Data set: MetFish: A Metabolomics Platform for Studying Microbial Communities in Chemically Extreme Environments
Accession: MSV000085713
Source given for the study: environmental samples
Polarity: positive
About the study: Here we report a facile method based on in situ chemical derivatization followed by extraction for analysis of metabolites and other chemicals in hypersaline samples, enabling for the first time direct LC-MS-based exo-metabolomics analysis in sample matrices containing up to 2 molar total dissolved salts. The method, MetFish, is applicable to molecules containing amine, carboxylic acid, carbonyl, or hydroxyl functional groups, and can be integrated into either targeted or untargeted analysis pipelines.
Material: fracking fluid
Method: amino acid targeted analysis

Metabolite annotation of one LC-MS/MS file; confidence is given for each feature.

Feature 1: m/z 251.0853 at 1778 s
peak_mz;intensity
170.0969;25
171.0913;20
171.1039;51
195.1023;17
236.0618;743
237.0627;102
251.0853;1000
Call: Dansylamide, CN(C)c1cccc2c(S(N)(=O)=O)cccc12 or a close isomer (C12H14N2O2S, [M+H]+).
Chance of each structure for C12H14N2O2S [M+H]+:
Dansylamide, CN(C)c1cccc2c(S(N)(=O)=O)cccc12: 0.48
not listed: 0.52

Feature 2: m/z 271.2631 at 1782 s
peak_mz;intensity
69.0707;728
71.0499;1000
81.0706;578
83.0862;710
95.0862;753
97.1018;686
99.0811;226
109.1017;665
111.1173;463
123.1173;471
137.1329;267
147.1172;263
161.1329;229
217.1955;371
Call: Peaks explained: 109.1017 C8H13+, 97.1018 C7H13+, 95.0862 C7H11+, 83.0862 C6H11+, 71.0499 C4H7O+, 69.0707 C5H9+. Likely formula C17H34O2 ([M+H]+, ion C17H35O2+). Class: Fatty Acyls.

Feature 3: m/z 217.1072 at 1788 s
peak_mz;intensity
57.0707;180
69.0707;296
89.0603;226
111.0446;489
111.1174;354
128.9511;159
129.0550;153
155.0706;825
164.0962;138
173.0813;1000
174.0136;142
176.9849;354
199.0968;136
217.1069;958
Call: Fragment formulas: 173.0813 C8H13O4+, 155.0706 C8H11O3+, 111.1174 C8H15+, 111.0446 C6H7O2+. Tentative composition C10H17O5+.
